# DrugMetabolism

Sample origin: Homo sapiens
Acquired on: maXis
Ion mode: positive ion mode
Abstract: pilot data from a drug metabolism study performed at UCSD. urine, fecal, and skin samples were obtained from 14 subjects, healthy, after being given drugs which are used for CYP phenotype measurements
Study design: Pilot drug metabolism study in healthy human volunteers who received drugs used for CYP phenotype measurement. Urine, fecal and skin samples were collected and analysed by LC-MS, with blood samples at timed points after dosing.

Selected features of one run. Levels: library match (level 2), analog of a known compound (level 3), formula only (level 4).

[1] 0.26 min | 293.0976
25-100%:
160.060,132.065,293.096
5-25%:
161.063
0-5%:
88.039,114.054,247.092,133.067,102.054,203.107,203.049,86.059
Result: [M+H]+, C10H16N2O8, O=C(O)CN(CCN(CC(=O)O)CC(=O)O)CC(=O)O, EDTA [level 2].
Assigned peaks: 86.059 = C4H8NO+; 88.039 = C3H6NO2+; 102.054 = C4H8NO2+; 114.054 = C5H8NO2+; 132.065 = C5H10NO3+; 160.060 = C6H10NO4+; 247.092 = C9H15N2O6+; 293.096 = C10H17N2O8+ (precursor)

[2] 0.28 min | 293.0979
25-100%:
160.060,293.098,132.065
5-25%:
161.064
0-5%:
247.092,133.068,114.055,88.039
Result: Level 2: EDTA | C10H16N2O8 | [M+H]+ | O=C(O)CN(CCN(CC(=O)O)CC(=O)O)CC(=O)O Stereochemistry is not determined.
Assigned peaks: 88.039 = C3H6NO2+; 114.055 = C5H8NO2+; 132.065 = C5H10NO3+; 160.060 = C6H10NO4+; 247.092 = C9H15N2O6+; 293.098 = C10H17N2O8+ (precursor)

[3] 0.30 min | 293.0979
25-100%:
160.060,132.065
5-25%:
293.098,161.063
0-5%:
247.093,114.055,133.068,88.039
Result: Putatively EDTA (C10H16N2O8, [M+H]+): O=C(O)CN(CCN(CC(=O)O)CC(=O)O)CC(=O)O.
Assigned peaks: 88.039 = C3H6NO2+; 114.055 = C5H8NO2+; 132.065 = C5H10NO3+; 160.060 = C6H10NO4+; 247.093 = C9H15N2O6+; 293.098 = C10H17N2O8+ (precursor)

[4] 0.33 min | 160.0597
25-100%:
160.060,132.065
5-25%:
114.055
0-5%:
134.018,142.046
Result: The ion is C6H10NO4+. May be an in-source fragment.
Assigned peaks: 114.055 = C5H8NO2+; 132.065 = C5H10NO3+; 160.060 = C6H10NO4+ (precursor)

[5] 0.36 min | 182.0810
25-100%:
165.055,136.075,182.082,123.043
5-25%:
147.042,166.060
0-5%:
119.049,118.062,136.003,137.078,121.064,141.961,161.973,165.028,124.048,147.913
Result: [M+H]+ of Tyrosine (C9H11NO3); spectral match. C(c1ccc(O)cc1)C(N)C(=O)O.
Assigned peaks: 119.049 = C8H7O+; 123.043 = C7H7O2+; 136.075 = C8H10NO+; 147.042 = C9H7O2+; 165.055 = C9H9O3+; 182.082 = C9H12NO3+ (precursor)

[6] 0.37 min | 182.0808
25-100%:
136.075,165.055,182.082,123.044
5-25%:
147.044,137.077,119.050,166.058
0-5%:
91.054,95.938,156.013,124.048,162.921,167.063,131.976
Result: Neutral formula C9H11NO3 ([M+H]+); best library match Tyrosine, SMILES NC(Cc1ccc(O)cc1)C(=O)O.
Assigned peaks: 91.054 = C7H7+; 119.050 = C8H7O+; 123.044 = C7H7O2+; 136.075 = C8H10NO+; 147.044 = C9H7O2+; 165.055 = C9H9O3+; 182.082 = C9H12NO3+ (precursor)

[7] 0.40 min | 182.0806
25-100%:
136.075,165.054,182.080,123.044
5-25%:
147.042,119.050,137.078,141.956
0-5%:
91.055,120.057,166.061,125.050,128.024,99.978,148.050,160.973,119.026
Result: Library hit: Tyrosine; C9H11NO3; [M+H]+; NC(Cc1ccc(O)cc1)C(=O)O.
Assigned peaks: 91.055 = C7H7+; 119.050 = C8H7O+; 123.044 = C7H7O2+; 136.075 = C8H10NO+; 147.042 = C9H7O2+; 165.054 = C9H9O3+; 182.080 = C9H12NO3+ (precursor)

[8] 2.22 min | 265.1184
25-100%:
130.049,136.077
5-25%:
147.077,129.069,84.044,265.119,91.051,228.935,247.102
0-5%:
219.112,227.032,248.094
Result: Phenylacetylglutamine, C13H16N2O4, [M+H]+, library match (level 2). SMILES N=C(O)CCC(N=C(O)Cc1ccccc1)C(=O)O.
Assigned peaks: 84.044 = C4H6NO+; 91.051 = C2H7N2O2+; 129.069 = C10H9+; 130.049 = C5H8NO3+; 147.077 = C5H11N2O3+; 265.119 = C13H17N2O4+ (precursor)

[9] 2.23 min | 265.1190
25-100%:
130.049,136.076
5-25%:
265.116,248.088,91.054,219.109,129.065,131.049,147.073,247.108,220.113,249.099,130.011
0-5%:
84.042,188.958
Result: Level 2: Phenylacetylglutamine | C13H16N2O4 | [M+H]+ | N=C(O)CCC(N=C(O)Cc1ccccc1)C(=O)O.
Assigned peaks: 91.054 = C7H7+ benzyl/tropylium; 129.065 = C5H9N2O2+; 130.049 = C5H8NO3+; 136.076 = C8H10NO+; 247.108 = C13H15N2O3+; 248.088 = C13H14NO4+; 265.116 = C13H17N2O4+ (precursor)

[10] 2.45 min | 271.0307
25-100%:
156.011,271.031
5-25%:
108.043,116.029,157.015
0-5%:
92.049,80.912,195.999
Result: [M+H]+ of sulfamethizole (C9H10N4O2S2); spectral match. Cc1nnc(NS(=O)(=O)c2ccc(N)cc2)s1.
Assigned peaks: 92.049 = C6H6N+; 108.043 = C6H6NO+; 156.011 = C6H6NO2S+; 271.031 = C9H11N4O2S2+ (precursor)

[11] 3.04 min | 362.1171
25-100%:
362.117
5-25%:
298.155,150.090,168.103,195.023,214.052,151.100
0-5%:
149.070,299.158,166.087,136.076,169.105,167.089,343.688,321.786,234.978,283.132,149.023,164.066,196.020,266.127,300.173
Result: Best structure, with high confidence: Omeprazole sulfone, COc1ccc2nc(S(=O)(=O)Cc3ncc(C)c(OC)c3C)[nH]c2c1 (C17H19N3O4S, [M+H]+). Class: Benzimidazoles.
Assigned peaks: 136.076 = C8H10NO+; 149.070 = C8H9N2O+; 150.090 = C9H12NO+; 166.087 = C9H12NO2+; 168.103 = C9H14NO2+; 214.052 = C9H12NO3S+; 298.155 = C17H20N3O2+; 362.117 = C17H20N3O4S+ (precursor)
Possible structures for C17H19N3O4S [M+H]+ (probability): Omeprazole sulfone, COc1ccc2nc(S(=O)(=O)Cc3ncc(C)c(OC)c3C)[nH]c2c1, p=0.93; none of these, p=0.07

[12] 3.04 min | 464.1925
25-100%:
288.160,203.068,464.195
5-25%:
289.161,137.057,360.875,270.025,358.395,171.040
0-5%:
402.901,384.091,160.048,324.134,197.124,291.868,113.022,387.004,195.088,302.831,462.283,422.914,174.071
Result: Ion C23H30NO9+, likely [M+H]+ of C23H29NO9; structure open. Class: Organooxygen compounds.
Assigned peaks: 203.068 = C12H11O3+; 270.025 = C10H8NO8+; 288.160 = C17H22NO3+; 464.195 = C23H30NO9+ (precursor)
Possible structures for C23H29NO9 [M+H]+ (probability): COc1cc(C=CC=CC(=O)N2CCCCC2)ccc1OC1OC(C(=O)O)C(O)C(O)C1O (in silico), p=0.20; none of these, p=0.80

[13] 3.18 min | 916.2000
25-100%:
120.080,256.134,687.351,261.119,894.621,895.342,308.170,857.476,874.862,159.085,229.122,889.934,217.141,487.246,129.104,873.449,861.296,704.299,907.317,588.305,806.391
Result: No confident match or formula.

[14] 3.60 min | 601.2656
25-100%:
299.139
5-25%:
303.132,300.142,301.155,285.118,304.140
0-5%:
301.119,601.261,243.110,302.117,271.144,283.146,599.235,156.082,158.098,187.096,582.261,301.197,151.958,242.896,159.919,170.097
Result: The ion is C33H37N4O7+.
Assigned peaks: 285.118 = C11H17N4O5+; 303.132 = C16H19N2O4+; 601.261 = C33H37N4O7+ (precursor)

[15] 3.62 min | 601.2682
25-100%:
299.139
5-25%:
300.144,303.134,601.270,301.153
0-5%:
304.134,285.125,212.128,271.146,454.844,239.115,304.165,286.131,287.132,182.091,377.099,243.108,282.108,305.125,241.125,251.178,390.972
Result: The ion is C33H37N4O7+. Class: Tetrapyrroles and derivatives.
Assigned peaks: 301.153 = C17H21N2O3+; 601.270 = C33H37N4O7+ (precursor)

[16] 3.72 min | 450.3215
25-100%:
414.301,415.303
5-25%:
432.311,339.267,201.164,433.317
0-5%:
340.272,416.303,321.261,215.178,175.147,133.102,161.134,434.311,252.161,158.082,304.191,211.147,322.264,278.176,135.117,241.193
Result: Glycoursodeoxycholic acid, C26H43NO5, [M+H]+, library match (level 2). SMILES O=C(CCC(C)C1CCC2C3C(O)CC4CC(O)CCC4(C)C3CCC12C)NCC(=O)O Ambiguous: Glycohyodeoxycholic acid (CC(CCC(=O)NCC(=O)O)C1CCC2C3CC(O)C4CC(O)CCC4(C)C3CCC12C) fits too.
Assigned peaks: 135.117 = C10H15+; 175.147 = C13H19+; 201.164 = C15H21+; 211.147 = C16H19+; 215.178 = C16H23+; 304.191 = C18H26NO3+; 321.261 = C17H37O5+; 339.267 = C24H35O+; 414.301 = C26H40NO3+; 432.311 = C26H42NO4+

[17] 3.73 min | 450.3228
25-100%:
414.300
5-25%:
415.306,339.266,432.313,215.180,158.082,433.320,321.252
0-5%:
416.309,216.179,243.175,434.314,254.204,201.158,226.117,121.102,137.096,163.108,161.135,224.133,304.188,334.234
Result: Tentative: Glycoursodeoxycholic acid (C26H43NO5, [M+H]+), CC(CCC(=O)NCC(=O)O)C1CCC2C3C(O)CC4CC(O)CCC4(C)C3CCC12C, or a close isomer. Could also be Glycohyodeoxycholic acid (CC(CCC(=O)NCC(=O)O)C1CCC2C3CC(O)C4CC(O)CCC4(C)C3CCC12C).
Assigned peaks: 121.102 = C9H13+; 158.082 = C7H12NO3+; 215.180 = C16H23+; 304.188 = C18H26NO3+; 339.266 = C24H35O+; 414.300 = C26H40NO3+; 432.313 = C26H42NO4+

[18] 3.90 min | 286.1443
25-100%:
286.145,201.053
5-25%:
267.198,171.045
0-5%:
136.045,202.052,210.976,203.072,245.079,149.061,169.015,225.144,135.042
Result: The ion is C17H20NO3+.
Assigned peaks: 171.045 = C11H7O2+; 201.053 = C12H9O3+; 286.145 = C17H20NO3+ (precursor)

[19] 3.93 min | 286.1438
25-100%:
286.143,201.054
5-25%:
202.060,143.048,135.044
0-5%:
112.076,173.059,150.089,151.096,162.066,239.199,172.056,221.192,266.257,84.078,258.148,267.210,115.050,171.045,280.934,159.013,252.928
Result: C17H19NO3, [M+H]+: Piperine or an isomer (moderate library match). C1CCCCN1C(=O)C=CC=Cc1ccc2c(c1)OCO2.
Assigned peaks: 112.076 = C6H10NO+; 135.044 = C8H7O2+; 143.048 = C10H7O+; 173.059 = C11H9O2+; 201.054 = C12H9O3+; 286.143 = C17H20NO3+ (precursor)

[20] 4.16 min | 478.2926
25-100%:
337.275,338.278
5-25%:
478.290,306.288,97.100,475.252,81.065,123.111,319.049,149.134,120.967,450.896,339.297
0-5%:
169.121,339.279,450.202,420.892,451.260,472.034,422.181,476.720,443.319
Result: Fragments are those of a lysophosphatidylethanolamine. Mass fits LPE 18:2, C23H44NO7P, as [M+H]+. Double-bond position and branching are not determined.
Assigned peaks: 97.100 = C7H13+; 120.967 = C2H2O4P+; 169.121 = C10H17O2+; 337.275 = C21H37O3+; 478.290 = C23H45NO7P+ (precursor)

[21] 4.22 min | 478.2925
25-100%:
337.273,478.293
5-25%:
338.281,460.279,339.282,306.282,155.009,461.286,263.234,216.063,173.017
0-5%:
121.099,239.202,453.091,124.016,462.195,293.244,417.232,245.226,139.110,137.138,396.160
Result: Level 3: LPE 18:2 | C23H44NO7P | [M+H]+.
Assigned peaks: 121.099 = C9H13+; 155.009 = C3H8O5P+; 263.234 = C18H31O+; 337.273 = C21H37O3+; 338.281 = C17H41NO3P+; 460.279 = C23H43NO6P+; 478.293 = C23H45NO7P+ (precursor)

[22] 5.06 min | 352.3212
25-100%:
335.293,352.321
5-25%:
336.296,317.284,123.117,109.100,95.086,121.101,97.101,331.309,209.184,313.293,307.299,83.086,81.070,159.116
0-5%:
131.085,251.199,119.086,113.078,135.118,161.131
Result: Tentative composition C22H42NO2+.
Assigned peaks: 81.070 = C6H9+; 83.086 = C6H11+; 95.086 = C7H11+; 97.101 = C7H13+; 109.100 = C8H13+; 119.086 = C9H11+; 121.101 = C9H13+; 123.117 = C9H15+; 131.085 = C10H11+; 159.116 = C12H15+; 161.131 = C12H17+; 251.199 = C16H27O2+; 307.299 = C21H39O+; 317.284 = C22H37O+; 335.293 = C22H39O2+; 352.321 = C22H42NO2+ (precursor)

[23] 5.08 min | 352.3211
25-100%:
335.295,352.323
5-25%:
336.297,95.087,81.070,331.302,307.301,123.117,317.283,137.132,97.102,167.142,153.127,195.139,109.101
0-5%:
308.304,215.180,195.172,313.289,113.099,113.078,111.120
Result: The ion is C22H42NO2+.
Assigned peaks: 81.070 = C6H9+; 97.102 = C7H13+; 109.101 = C8H13+; 123.117 = C9H15+; 137.132 = C10H17+; 153.127 = C10H17O+; 167.142 = C11H19O+; 195.139 = C12H19O2+; 307.301 = C21H39O+; 317.283 = C22H37O+; 335.295 = C22H39O2+; 352.323 = C22H42NO2+ (precursor)

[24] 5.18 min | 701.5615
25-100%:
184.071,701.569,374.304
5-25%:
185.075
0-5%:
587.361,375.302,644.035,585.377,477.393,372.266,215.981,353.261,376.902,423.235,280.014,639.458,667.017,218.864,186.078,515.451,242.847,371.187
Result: [M+H]+ of SM 34:2;O2, C39H77N2O6P (rule-based lipid annotation).
Assigned peaks: 184.071 = C5H15NO4P+; 374.304 = C24H40NO2+

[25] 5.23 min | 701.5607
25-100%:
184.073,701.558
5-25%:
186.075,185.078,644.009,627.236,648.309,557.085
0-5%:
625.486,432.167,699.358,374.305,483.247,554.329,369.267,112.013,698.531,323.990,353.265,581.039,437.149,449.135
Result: [M+H]+ of SM 34:2;O2, C39H77N2O6P (rule-based lipid annotation).
Assigned peaks: 625.486 = C37H70O5P+; 701.558 = C39H78N2O6P+ (precursor)
